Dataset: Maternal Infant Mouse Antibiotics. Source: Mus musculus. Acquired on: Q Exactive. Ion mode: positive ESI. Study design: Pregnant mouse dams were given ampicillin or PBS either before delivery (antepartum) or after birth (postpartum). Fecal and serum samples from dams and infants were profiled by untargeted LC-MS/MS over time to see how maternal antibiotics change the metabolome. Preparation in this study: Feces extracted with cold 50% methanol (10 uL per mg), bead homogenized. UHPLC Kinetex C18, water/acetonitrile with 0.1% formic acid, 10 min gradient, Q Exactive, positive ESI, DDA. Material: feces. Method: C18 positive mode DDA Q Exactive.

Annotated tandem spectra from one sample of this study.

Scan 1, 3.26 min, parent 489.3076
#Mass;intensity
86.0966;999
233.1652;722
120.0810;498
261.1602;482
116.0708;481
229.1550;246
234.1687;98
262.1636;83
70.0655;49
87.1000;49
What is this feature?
C26H41N4O5+; most likely C26H40N4O5 as [M+H]+. No structure assigned. Likely class: Polypeptides.
Chance of each structure for C26H40N4O5 [M+H]+: CCC(C)C(N)C(=O)NC(Cc1ccccc1)C(=O)NC(C(=O)N1CCCC1C(=O)O)C(C)CC (in silico) (9%); CCC(C)C(N)C(=O)NC(Cc1ccccc1)C(=O)NC(CC(C)C)C(=O)N1CCCC1C(=O)O (in silico) (3%); CCC(C)C(NC(=O)C(Cc1ccccc1)NC(=O)C(N)CC(C)C)C(=O)N1CCCC1C(=O)O (in silico) (3%); something else (85%)
Assigned peaks: m/z 70.0655 C4H8N+; m/z 86.0966 C5H12N+; m/z 116.0708 C5H10NO2+; m/z 120.0810 C8H10N+; m/z 229.1550 C11H21N2O3+; m/z 233.1652 C14H21N2O+; m/z 261.1602 C15H21N2O2+

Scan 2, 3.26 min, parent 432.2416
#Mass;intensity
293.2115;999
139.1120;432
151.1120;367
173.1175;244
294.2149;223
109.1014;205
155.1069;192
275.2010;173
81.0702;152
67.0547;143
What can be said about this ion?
Best ion formula, uncertain: C21H38NO6S+.
Assigned peaks: m/z 67.0547 C5H7+; m/z 81.0702 C6H9+; m/z 109.1014 C8H13+; m/z 139.1120 C9H15O+; m/z 151.1120 C10H15O+; m/z 155.1069 C9H15O2+; m/z 173.1175 C9H17O3+; m/z 275.2010 C18H27O2+; m/z 293.2115 C18H29O3+

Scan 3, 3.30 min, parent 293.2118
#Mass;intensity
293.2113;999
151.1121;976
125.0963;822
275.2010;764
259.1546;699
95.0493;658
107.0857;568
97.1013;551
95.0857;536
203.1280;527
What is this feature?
Composition C18H29O3+; not identified further. Likely class: Fatty Acyls.
Assigned peaks: m/z 95.0493 C6H7O+; m/z 95.0857 C7H11+; m/z 97.1013 C7H13+; m/z 107.0857 C8H11+; m/z 125.0963 C8H13O+; m/z 151.1121 C10H15O+; m/z 275.2010 C18H27O2+; m/z 293.2113 C18H29O3+ (precursor)

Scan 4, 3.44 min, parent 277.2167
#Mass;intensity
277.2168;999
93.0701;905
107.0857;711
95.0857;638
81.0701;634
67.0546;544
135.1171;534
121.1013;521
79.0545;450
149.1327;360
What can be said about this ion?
Composition C18H29O2+; not identified further.
Assigned peaks: m/z 67.0546 C5H7+; m/z 79.0545 C6H7+; m/z 81.0701 C6H9+; m/z 93.0701 C7H9+; m/z 95.0857 C7H11+; m/z 107.0857 C8H11+; m/z 135.1171 C10H15+; m/z 149.1327 C11H17+; m/z 277.2168 C18H29O2+ (precursor)

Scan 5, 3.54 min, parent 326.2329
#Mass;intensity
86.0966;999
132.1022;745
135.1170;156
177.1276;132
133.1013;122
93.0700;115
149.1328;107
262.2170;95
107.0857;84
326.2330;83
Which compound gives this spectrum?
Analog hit: JA-L-Ile | CCC=CCC1C(=O)CCC1CC(=O)NC(C(=O)O)C(C)CC | [M+H]+ | delta +2.0157 | +H2. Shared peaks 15, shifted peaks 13. Formula C18H31NO4, [M+H]+. The scaffold is a hypothesis.
Assigned peaks: m/z 86.0966 C5H12N+; m/z 93.0700 C7H9+; m/z 107.0857 C8H11+; m/z 132.1022 C6H14NO2+; m/z 133.1013 C10H13+; m/z 135.1170 C10H15+; m/z 149.1328 C11H17+; m/z 177.1276 C12H17O+; m/z 262.2170 C17H28NO+; m/z 326.2330 C18H32NO4+ (precursor)

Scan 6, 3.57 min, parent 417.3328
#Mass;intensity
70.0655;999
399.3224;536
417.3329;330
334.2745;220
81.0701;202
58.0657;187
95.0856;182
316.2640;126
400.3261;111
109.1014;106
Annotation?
Best ion formula, uncertain: C22H45N2O5+. Another ion of the same compound would help confirm this.
Assigned peaks: m/z 58.0657 C3H8N+; m/z 70.0655 C4H8N+; m/z 81.0701 C6H9+; m/z 95.0856 C7H11+; m/z 109.1014 C8H13+; m/z 316.2640 C21H34NO+; m/z 334.2745 C21H36NO2+; m/z 399.3224 C22H43N2O4+; m/z 417.3329 C22H45N2O5+ (precursor)

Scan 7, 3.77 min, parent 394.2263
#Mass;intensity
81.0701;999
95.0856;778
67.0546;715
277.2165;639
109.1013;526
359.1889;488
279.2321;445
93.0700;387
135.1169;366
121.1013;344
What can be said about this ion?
C18H36NO6S+; most likely C18H32O6S as [M+NH4]+. No structure assigned. Likely class: Fatty Acyls.
Assigned peaks: m/z 67.0546 C5H7+; m/z 81.0701 C6H9+; m/z 93.0700 C7H9+; m/z 95.0856 C7H11+; m/z 109.1013 C8H13+; m/z 135.1169 C10H15+; m/z 359.1889 C18H31O5S+

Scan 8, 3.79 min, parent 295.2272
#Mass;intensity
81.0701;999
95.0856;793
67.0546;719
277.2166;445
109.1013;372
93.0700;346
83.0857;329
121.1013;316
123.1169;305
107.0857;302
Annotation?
Composition C18H31O3+; not identified further.
Assigned peaks: m/z 67.0546 C5H7+; m/z 81.0701 C6H9+; m/z 83.0857 C6H11+; m/z 93.0700 C7H9+; m/z 95.0856 C7H11+; m/z 107.0857 C8H11+; m/z 109.1013 C8H13+; m/z 123.1169 C9H15+; m/z 277.2166 C18H29O2+

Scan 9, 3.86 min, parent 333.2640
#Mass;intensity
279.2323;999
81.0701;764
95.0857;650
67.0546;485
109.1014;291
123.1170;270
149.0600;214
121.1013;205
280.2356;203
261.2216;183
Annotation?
C18H37O5+; most likely C18H36O5 as [M+H]+. No structure assigned. Likely class: Fatty Acyls.
Chance of each structure for C18H36O5 [M+H]+: CCCCCC(O)C(O)CC(O)CCCCCCCCC(=O)O (in silico) (5%); 9,10,13-trihydroxystearic acid, CCCCCC(O)CCC(O)C(O)CCCCCCCC(=O)O (4%); 9,12,13-trihydroxyoctadecanoic acid, CCCCCC(O)C(O)CCC(O)CCCCCCCC(=O)O (in silico) (3%); something else (88%)
Assigned peaks: m/z 67.0546 C5H7+; m/z 81.0701 C6H9+; m/z 95.0857 C7H11+; m/z 109.1014 C8H13+; m/z 123.1170 C9H15+; m/z 261.2216 C18H29O+; m/z 279.2323 C18H31O2+

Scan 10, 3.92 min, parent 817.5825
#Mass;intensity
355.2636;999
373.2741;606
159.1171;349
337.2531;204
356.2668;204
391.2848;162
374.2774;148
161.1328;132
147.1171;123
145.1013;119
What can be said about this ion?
Composition C48H81O10+; not identified further. Likely class: Steroids and steroid derivatives.
Chance of each structure for C24H40O5 [2M+H]+: Muricholic acid, CC(CCC(=O)O)C1CCC2C3C(O)C(O)C4CC(O)CCC4(C)C3CCC12C (30%); something else (70%)
Assigned peaks: m/z 145.1013 C11H13+; m/z 147.1171 C11H15+; m/z 159.1171 C12H15+; m/z 161.1328 C12H17+; m/z 337.2531 C24H33O+; m/z 355.2636 C24H35O2+; m/z 373.2741 C24H37O3+; m/z 391.2848 C24H39O4+

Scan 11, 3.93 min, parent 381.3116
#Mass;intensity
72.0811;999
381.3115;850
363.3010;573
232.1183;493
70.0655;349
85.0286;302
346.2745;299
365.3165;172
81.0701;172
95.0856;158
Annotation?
Composition C22H41N2O3+; not identified further.
Assigned peaks: m/z 70.0655 C4H8N+; m/z 72.0811 C4H10N+; m/z 81.0701 C6H9+; m/z 85.0286 C4H5O2+; m/z 95.0856 C7H11+; m/z 346.2745 C22H36NO2+; m/z 363.3010 C22H39N2O2+; m/z 381.3115 C22H41N2O3+ (precursor)

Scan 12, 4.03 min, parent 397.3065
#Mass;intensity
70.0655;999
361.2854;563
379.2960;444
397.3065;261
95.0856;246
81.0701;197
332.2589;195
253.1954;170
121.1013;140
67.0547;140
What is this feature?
C22H41N2O4+; most likely C22H40N2O4 as [M+H]+. No structure assigned.
Assigned peaks: m/z 67.0547 C5H7+; m/z 70.0655 C4H8N+; m/z 81.0701 C6H9+; m/z 95.0856 C7H11+; m/z 253.1954 C19H25+; m/z 332.2589 C21H34NO2+; m/z 361.2854 C22H37N2O2+; m/z 379.2960 C22H39N2O3+; m/z 397.3065 C22H41N2O4+ (precursor)

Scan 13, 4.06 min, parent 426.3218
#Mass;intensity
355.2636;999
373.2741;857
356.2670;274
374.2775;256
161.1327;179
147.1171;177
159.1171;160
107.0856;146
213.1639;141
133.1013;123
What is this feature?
C24H40O5, [M+NH4]+: cholic acid or an isomer (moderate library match). C1CC(C(C)CCC(=O)O)C2(C)C(O)CC3C(C(O)CC4CC(O)CCC43C)C12. (Steroids and steroid derivatives).
Assigned peaks: m/z 107.0856 C8H11+; m/z 133.1013 C10H13+; m/z 147.1171 C11H15+; m/z 159.1171 C12H15+; m/z 161.1327 C12H17+; m/z 213.1639 C16H21+; m/z 355.2636 C24H35O2+; m/z 373.2741 C24H37O3+

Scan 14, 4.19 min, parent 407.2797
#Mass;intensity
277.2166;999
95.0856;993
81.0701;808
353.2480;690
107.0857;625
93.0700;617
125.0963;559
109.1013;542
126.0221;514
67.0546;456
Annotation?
C24H39O5+; most likely C24H38O5 as [M+H]+. No structure assigned.
Assigned peaks: m/z 67.0546 C5H7+; m/z 81.0701 C6H9+; m/z 93.0700 C7H9+; m/z 95.0856 C7H11+; m/z 107.0857 C8H11+; m/z 109.1013 C8H13+; m/z 125.0963 C8H13O+; m/z 277.2166 C18H29O2+; m/z 353.2480 C24H33O2+

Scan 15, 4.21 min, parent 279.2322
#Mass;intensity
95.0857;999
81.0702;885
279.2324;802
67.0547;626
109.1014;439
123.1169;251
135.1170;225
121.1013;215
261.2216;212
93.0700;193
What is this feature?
Composition C18H31O2+; not identified further. Likely class: Fatty Acyls.
Assigned peaks: m/z 67.0547 C5H7+; m/z 81.0702 C6H9+; m/z 93.0700 C7H9+; m/z 95.0857 C7H11+; m/z 109.1014 C8H13+; m/z 123.1169 C9H15+; m/z 135.1170 C10H15+; m/z 261.2216 C18H29O+; m/z 279.2324 C18H31O2+ (precursor)

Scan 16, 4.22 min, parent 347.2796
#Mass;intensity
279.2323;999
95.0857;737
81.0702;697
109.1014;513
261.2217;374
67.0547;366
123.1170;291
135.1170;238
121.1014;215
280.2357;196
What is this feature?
C19H39O5+; most likely C19H38O5 as [M+H]+. No structure assigned. Likely class: Fatty Acyls.
Chance of each structure for C19H38O5 [M+H]+: methyl 9,10,18-trihydroxyoctadecanoate, COC(=O)CCCCCCCC(O)C(O)CCCCCCCCO (4%); 9,18-dihydroxy-10-methoxyoctadecanoic acid, COC(CCCCCCCCO)C(O)CCCCCCCC(=O)O (4%); 10,18-dihydroxy-9-methoxyoctadecanoic acid, COC(CCCCCCCC(=O)O)C(O)CCCCCCCCO (4%); something else (88%)
Assigned peaks: m/z 67.0547 C5H7+; m/z 81.0702 C6H9+; m/z 95.0857 C7H11+; m/z 109.1014 C8H13+; m/z 123.1170 C9H15+; m/z 135.1170 C10H15+; m/z 261.2217 C18H29O+; m/z 279.2323 C18H31O2+

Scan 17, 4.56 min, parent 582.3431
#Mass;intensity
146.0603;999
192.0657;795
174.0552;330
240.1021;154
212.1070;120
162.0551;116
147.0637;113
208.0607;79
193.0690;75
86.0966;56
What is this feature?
Composition C34H48NO7+; not identified further. Likely class: Steroids and steroid derivatives.
Assigned peaks: m/z 86.0966 C5H12N+; m/z 146.0603 C9H8NO+; m/z 162.0551 C9H8NO2+; m/z 174.0552 C10H8NO2+; m/z 192.0657 C10H10NO3+; m/z 208.0607 C10H10NO4+; m/z 212.1070 C14H14NO+; m/z 240.1021 C15H14NO2+

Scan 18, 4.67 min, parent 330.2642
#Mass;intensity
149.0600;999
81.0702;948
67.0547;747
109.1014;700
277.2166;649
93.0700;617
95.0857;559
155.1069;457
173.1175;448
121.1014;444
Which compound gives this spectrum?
Composition C18H36NO4+; not identified further.
Assigned peaks: m/z 67.0547 C5H7+; m/z 81.0702 C6H9+; m/z 93.0700 C7H9+; m/z 95.0857 C7H11+; m/z 109.1014 C8H13+; m/z 149.0600 C9H9O2+; m/z 155.1069 C9H15O2+; m/z 173.1175 C9H17O3+; m/z 277.2166 C18H29O2+

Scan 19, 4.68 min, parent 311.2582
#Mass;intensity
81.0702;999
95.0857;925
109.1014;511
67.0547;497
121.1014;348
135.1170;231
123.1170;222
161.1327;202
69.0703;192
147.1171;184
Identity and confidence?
Composition C19H35O3+; not identified further. Likely class: Fatty Acyls.
Assigned peaks: m/z 67.0547 C5H7+; m/z 69.0703 C5H9+; m/z 81.0702 C6H9+; m/z 95.0857 C7H11+; m/z 109.1014 C8H13+; m/z 123.1170 C9H15+; m/z 135.1170 C10H15+; m/z 147.1171 C11H15+; m/z 161.1327 C12H17+

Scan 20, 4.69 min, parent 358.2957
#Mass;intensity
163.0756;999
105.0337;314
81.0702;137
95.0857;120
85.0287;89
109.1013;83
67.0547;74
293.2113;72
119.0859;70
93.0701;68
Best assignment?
Best ion formula, uncertain: C20H40NO4+.
Assigned peaks: m/z 67.0547 C5H7+; m/z 81.0702 C6H9+; m/z 85.0287 C4H5O2+; m/z 93.0701 C7H9+; m/z 95.0857 C7H11+; m/z 105.0337 C7H5O+; m/z 109.1013 C8H13+; m/z 119.0859 C9H11+; m/z 163.0756 C10H11O2+

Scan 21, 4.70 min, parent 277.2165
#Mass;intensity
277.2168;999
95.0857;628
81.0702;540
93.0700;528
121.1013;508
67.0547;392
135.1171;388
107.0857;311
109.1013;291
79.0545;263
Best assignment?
Composition C18H29O2+; not identified further.
Assigned peaks: m/z 67.0547 C5H7+; m/z 79.0545 C6H7+; m/z 81.0702 C6H9+; m/z 93.0700 C7H9+; m/z 95.0857 C7H11+; m/z 107.0857 C8H11+; m/z 109.1013 C8H13+; m/z 135.1171 C10H15+; m/z 277.2168 C18H29O2+ (precursor)

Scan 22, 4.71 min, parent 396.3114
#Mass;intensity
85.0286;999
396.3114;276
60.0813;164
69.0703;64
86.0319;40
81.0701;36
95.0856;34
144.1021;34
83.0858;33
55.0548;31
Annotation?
Composition C23H42NO4+; not identified further. Likely class: Fatty Acyls.
Assigned peaks: m/z 60.0813 C3H10N+; m/z 69.0703 C5H9+; m/z 85.0286 C4H5O2+; m/z 396.3114 C23H42NO4+ (precursor)

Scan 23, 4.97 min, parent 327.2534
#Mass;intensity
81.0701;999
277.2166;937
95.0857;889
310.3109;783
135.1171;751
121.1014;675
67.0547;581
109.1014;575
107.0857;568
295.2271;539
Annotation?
C19H35O4+; most likely C19H34O4 as [M+H]+. No structure assigned.
Assigned peaks: m/z 67.0547 C5H7+; m/z 81.0701 C6H9+; m/z 95.0857 C7H11+; m/z 107.0857 C8H11+; m/z 109.1014 C8H13+; m/z 135.1171 C10H15+; m/z 277.2166 C18H29O2+; m/z 295.2271 C18H31O3+

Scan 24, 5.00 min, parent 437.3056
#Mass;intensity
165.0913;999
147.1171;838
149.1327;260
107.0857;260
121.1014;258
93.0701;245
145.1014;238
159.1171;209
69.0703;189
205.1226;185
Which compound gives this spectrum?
Composition C29H41O3+; not identified further.
Assigned peaks: m/z 69.0703 C5H9+; m/z 93.0701 C7H9+; m/z 107.0857 C8H11+; m/z 145.1014 C11H13+; m/z 147.1171 C11H15+; m/z 149.1327 C11H17+; m/z 159.1171 C12H15+; m/z 165.0913 C10H13O2+; m/z 205.1226 C13H17O2+

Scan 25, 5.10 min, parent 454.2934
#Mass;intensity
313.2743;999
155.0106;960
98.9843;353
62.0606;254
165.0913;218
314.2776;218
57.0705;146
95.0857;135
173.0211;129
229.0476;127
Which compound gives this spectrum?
lysophosphatidylethanolamine; LPE 16:0; C21H44NO7P; [M+H]+.
Assigned peaks: m/z 57.0705 C4H9+; m/z 62.0606 C2H8NO+; m/z 95.0857 C7H11+; m/z 98.9843 H4O4P+; m/z 155.0106 C3H8O5P+; m/z 165.0913 C10H13O2+; m/z 173.0211 C3H10O6P+; m/z 229.0476 C6H14O7P+; m/z 313.2743 C19H37O3+

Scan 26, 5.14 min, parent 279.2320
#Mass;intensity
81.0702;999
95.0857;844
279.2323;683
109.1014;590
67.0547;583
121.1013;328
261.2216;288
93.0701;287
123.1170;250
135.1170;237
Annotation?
Composition C18H31O2+; not identified further. Likely class: Fatty Acyls.
Assigned peaks: m/z 67.0547 C5H7+; m/z 81.0702 C6H9+; m/z 93.0701 C7H9+; m/z 95.0857 C7H11+; m/z 109.1014 C8H13+; m/z 123.1170 C9H15+; m/z 135.1170 C10H15+; m/z 261.2216 C18H29O+; m/z 279.2323 C18H31O2+ (precursor)

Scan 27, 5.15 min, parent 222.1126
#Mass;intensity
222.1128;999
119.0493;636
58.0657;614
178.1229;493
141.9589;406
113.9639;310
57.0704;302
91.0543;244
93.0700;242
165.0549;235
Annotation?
Composition C12H16NO3+; not identified further.
Assigned peaks: m/z 57.0704 C4H9+; m/z 58.0657 C3H8N+; m/z 91.0543 C7H7+; m/z 93.0700 C7H9+; m/z 119.0493 C8H7O+; m/z 165.0549 C9H9O3+; m/z 178.1229 C11H16NO+; m/z 222.1128 C12H16NO3+ (precursor)

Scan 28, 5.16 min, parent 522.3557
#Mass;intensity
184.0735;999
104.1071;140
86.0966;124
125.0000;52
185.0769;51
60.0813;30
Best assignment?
Level 3: LPC 18:1 | C26H52NO7P | [M+H]+.
Assigned peaks: m/z 86.0966 C5H12N+; m/z 104.1071 C5H14NO+; m/z 125.0000 C2H6O4P+; m/z 184.0735 C5H15NO4P+

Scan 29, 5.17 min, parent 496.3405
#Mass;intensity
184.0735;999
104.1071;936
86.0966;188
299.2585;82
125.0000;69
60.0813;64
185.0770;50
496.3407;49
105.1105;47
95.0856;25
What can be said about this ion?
Lipid: LPC 16:0 (C24H50NO7P, [M+H]+).
Assigned peaks: m/z 60.0813 C3H10N+; m/z 86.0966 C5H12N+; m/z 104.1071 C5H14NO+; m/z 125.0000 C2H6O4P+; m/z 184.0735 C5H15NO4P+; m/z 299.2585 C18H35O3+; m/z 496.3407 C24H51NO7P+ (precursor)

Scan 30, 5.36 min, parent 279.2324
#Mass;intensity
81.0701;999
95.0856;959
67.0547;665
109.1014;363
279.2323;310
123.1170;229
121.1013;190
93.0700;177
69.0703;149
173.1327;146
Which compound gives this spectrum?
Composition C18H31O2+; not identified further. Likely class: Fatty Acyls.
Assigned peaks: m/z 67.0547 C5H7+; m/z 69.0703 C5H9+; m/z 81.0701 C6H9+; m/z 93.0700 C7H9+; m/z 95.0856 C7H11+; m/z 109.1014 C8H13+; m/z 123.1170 C9H15+; m/z 279.2323 C18H31O2+ (precursor)
